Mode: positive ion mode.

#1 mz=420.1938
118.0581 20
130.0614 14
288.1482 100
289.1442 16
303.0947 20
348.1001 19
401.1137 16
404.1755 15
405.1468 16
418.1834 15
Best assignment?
C21H27FN3O5+ fits the precursor and fragments; [M+H]+ of C21H26FN3O5. Structure not assigned. Observed at 510 s.
Annotated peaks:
  130.0614: C4H8N3O2+
  303.0947: C15H15N2O5+
  348.1001: C16H15FN3O5+ loss of C5H12

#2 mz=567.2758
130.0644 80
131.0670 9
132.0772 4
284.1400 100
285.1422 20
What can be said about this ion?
The ion is C32H35N6O4+. Estimated probability 1.00. Observed at 518 s.
Annotated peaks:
  130.0644: C9H8N+

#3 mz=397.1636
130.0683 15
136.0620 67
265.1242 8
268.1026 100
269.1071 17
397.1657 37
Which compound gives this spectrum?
C19H21N6O4+; most likely C19H20N6O4 as [M+H]+. No structure assigned. Estimated probability 0.94. Observed at 544 s.
Chance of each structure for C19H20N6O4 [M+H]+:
  17% OCC1OC(n2cnc3c(NCc4c[nH]c5ccccc45)ncnc32)C(O)C1O (in silico)
  83% none of these
Annotated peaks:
  136.0620: C5H6N5+
  268.1026: C10H14N5O4+

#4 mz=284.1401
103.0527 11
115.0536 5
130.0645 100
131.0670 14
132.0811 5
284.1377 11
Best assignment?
Neutral formula C16H17N3O2 ([M+H]+); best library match cyclo(L-Trp-L-Pro), SMILES O=C1NC(Cc2c[nH]c3ccccc23)C(=O)N2CCCC12. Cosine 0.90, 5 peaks. Observed at 555 s.
Annotated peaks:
  103.0527: C8H7+
  130.0645: C9H8N+ indolylmethyl (quinolinium)
  132.0811: C9H10N+
  284.1377: precursor

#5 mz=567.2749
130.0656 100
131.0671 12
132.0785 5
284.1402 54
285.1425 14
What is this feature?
The ion is C32H35N6O4+. Estimated probability 1.00. Observed at 560 s.
Annotated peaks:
  130.0656: C9H8N+

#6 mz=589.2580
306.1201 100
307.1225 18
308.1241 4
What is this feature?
The ion is C32H34N6NaO4+. Another ion of the same compound would help confirm this. Estimated probability 0.98. Observed at 562 s.

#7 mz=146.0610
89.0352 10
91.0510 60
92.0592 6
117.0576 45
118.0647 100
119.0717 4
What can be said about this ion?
Neutral formula C9H7NO ([M+H]+); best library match 6-Quinolinol, SMILES Oc1ccc2ncccc2c1. Alternative with the same formula: Indole-4-carboxaldehyde (O=Cc1cccc2[nH]ccc12). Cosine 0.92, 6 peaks. Observed at 591 s.
Annotated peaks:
  118.0647: C8H8N+ loss of CO

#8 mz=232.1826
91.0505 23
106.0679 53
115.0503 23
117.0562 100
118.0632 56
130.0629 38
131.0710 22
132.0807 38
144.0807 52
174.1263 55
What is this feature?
The ion is C14H22N3+. Estimated probability 0.94. Observed at 599 s.
Annotated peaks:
  118.0632: C8H8N+
  132.0807: C9H10N+
  144.0807: C10H10N+ loss of C4H12N2
  174.1263: C12H16N+ loss of C2H6N2

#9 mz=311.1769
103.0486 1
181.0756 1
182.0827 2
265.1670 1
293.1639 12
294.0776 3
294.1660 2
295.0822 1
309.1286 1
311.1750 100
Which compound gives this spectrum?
C19H23N2O2+; most likely C19H22N2O2 as [M+H]+. No structure assigned. Estimated probability 0.93. Observed at 627 s.
Chance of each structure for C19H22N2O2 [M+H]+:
  17% O=C(O)CCCCCCCc1nccc2c1[nH]c1ccccc12 (in silico)
  12% 9-cyclopenta[f]indazol-3-ylnonanoic acid, O=C(O)CCCCCCCCC1=NN=c2cc3c(cc21)=CC=C3
  71% none of these
Annotated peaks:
  103.0486: C3H7N2O2+
  181.0756: C12H9N2+
  265.1670: C18H21N2+ loss of CH2O2
  293.1639: C19H21N2O+ loss of H2O
  311.1750: precursor

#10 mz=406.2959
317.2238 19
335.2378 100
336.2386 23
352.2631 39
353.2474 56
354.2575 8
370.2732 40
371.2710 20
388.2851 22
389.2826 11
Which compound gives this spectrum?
Best ion formula, uncertain: C24H40NO4+. Estimated probability 0.59. Observed at 785 s.
Annotated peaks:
  317.2238: C24H29+ loss of H11NO4
  335.2378: C24H31O+ loss of H9NO3
  352.2631: C24H34NO+ loss of 3 H2O
  353.2474: C24H33O2+ loss of 2 H2O + NH3
  370.2732: C24H36NO2+ loss of 2 H2O
  388.2851: C24H38NO3+ loss of H2O

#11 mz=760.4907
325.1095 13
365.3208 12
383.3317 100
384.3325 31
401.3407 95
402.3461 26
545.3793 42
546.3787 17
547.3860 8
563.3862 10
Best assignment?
C39H70NO13+; most likely C39H66O13 as [M+NH4]+. No structure assigned. Estimated probability 0.94. Observed at 806 s.
Annotated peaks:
  325.1095: C12H21O10+
  365.3208: C27H41+
  383.3317: C27H43O+
  401.3407: C27H45O2+
  563.3862: C33H55O7+

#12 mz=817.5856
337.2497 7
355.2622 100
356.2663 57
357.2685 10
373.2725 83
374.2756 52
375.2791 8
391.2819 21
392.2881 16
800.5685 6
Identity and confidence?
The ion is C48H81O10+. Estimated probability 1.00. Observed at 812 s.
Chance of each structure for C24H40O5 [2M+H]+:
  30% cholic acid, CC(CCC(=O)O)C1CCC2C3C(O)CC4CC(O)CCC4(C)C3CC(O)C12C
  70% none of these
Annotated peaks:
  337.2497: C24H33O+
  355.2622: C24H35O2+
  373.2725: C24H37O3+
  391.2819: C24H39O4+

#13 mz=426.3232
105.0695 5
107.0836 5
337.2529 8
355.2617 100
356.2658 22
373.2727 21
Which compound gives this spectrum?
Tentative: cholic acid (C24H40O5, [M+NH4]+), CC(CCC(=O)O)C1CCC2C3C(O)CC4CC(O)CCC4(C)C3CC(O)C12C, or a close isomer. Observed at 815 s.
Annotated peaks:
  337.2529: C24H33O+ loss of H11NO4
  355.2617: C24H35O2+ loss of H9NO3
  373.2727: C24H37O3+ loss of 2 H2O + NH3

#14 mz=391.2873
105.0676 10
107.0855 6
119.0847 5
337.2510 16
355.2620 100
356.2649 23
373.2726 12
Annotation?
The ion is C24H39O4+. Estimated probability 1.00. Observed at 816 s.
Annotated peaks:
  107.0855: C8H11+
  119.0847: C9H11+
  337.2510: C24H33O+ loss of 3 H2O
  355.2620: C24H35O2+ loss of 2 H2O
  373.2726: C24H37O3+ loss of H2O

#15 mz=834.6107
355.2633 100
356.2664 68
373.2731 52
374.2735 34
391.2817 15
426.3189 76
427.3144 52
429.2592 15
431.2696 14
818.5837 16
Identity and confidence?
The ion is C48H84NO10+. Estimated probability 0.97. Observed at 817 s.
Annotated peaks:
  355.2633: C24H35O2+
  373.2731: C24H37O3+
  391.2817: C24H39O4+
  426.3189: C24H44NO5+
  427.3144: C28H43O3+
  431.2696: C33H35+

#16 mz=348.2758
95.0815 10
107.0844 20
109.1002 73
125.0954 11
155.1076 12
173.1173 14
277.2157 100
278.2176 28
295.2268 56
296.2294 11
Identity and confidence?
C18H38NO5+; most likely C18H34O5 as [M+NH4]+. No structure assigned. Estimated probability 0.96. Observed at 848 s.
Annotated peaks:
  107.0844: C8H11+
  109.1002: C8H13+
  125.0954: C8H13O+
  173.1173: C9H17O3+
  277.2157: C18H29O2+ loss of H9NO3
  295.2268: C18H31O3+ loss of 2 H2O + NH3

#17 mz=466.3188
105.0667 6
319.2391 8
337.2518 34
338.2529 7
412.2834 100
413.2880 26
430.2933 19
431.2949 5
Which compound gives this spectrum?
Formula C26H43NO6, ion [M+H]+. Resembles glycocholic acid (CC(CCC(=O)NCC(=O)O)C1CCC2C3C(O)CC4CC(O)CCC4(C)C3CC(O)C12C) but not peak for peak; possibly an isomer. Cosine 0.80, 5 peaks. Observed at 859 s.
Annotated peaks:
  319.2391: C24H31+
  337.2518: C24H33O+
  412.2834: C26H38NO3+ loss of 3 H2O
  430.2933: C26H40NO4+ loss of 2 H2O

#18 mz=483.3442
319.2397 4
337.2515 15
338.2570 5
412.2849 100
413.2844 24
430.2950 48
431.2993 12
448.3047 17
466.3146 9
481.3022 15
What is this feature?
[M+NH4]+ of C26H43NO6: glycocholic acid, CC(CCC(=O)NCC(=O)O)C1CCC2C3C(O)CC4CC(O)CCC4(C)C3CC(O)C12C, or an isomer much like it. Likely class: Steroids and steroid derivatives. Estimated probability 1.00. Observed at 859 s.
Chance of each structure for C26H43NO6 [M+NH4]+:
  36% glycocholic acid, CC(CCC(=O)NCC(=O)O)C1CCC2C3C(O)CC4CC(O)CCC4(C)C3CC(O)C12C
  15% CC(CCC(=O)NCC(=O)O)C1CCC2C3(O)CCC4CC(O)CCC4(C)C3CC(O)C12C
  13% glycohyocholic acid, CC(CCC(=O)NCC(=O)O)C1CCC2C3C(O)C(O)C4CC(O)CCC4(C)C3CCC12C
  12% CC(CCC(=O)NCC(=O)O)C1CCC2C3CC(O)C4CC(O)CCC4(C)C3CC(O)C12C
  24% none of these
Annotated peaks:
  319.2397: C24H31+
  337.2515: C24H33O+
  412.2849: C26H38NO3+ loss of H9NO3
  413.2844: C23H41O6+ loss of C3H6N2
  430.2950: C26H40NO4+ loss of 2 H2O + NH3
  448.3047: C26H42NO5+ loss of H2O + NH3
  466.3146: C26H44NO6+ loss of NH3

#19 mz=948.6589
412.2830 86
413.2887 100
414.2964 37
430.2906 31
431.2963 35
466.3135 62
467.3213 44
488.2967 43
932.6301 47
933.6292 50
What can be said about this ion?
[2M+NH4]+ of C26H43NO6: glycocholic acid, CC(CCC(=O)NCC(=O)O)C1CCC2C3C(O)CC4CC(O)CCC4(C)C3CC(O)C12C, or an isomer much like it. Another ion of the same compound would help confirm this. Estimated probability 0.92. Observed at 860 s.
Annotated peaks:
  412.2830: C26H38NO3+
  413.2887: C23H41O6+

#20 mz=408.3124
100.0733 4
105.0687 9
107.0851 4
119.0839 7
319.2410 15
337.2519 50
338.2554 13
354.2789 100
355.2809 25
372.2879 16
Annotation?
The ion is C24H42NO4+. Estimated probability 1.00. Observed at 865 s.
Annotated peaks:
  105.0687: C8H9+
  107.0851: C8H11+
  119.0839: C9H11+
  319.2410: C24H31+ loss of H11NO4
  337.2519: C24H33O+ loss of H9NO3
  354.2789: C24H36NO+ loss of 3 H2O
  372.2879: C24H38NO2+ loss of 2 H2O

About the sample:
MS platform: micrOTOF-Q II
Preparation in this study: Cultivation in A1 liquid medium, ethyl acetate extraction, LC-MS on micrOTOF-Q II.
Sample: run type: medium control; method: micrOTOF-Q II; medium: A1 liquid medium; extract: ethyl acetate; material: bacterial culture extract
Study: Marine Bacteria from Sao / Brazil
Repository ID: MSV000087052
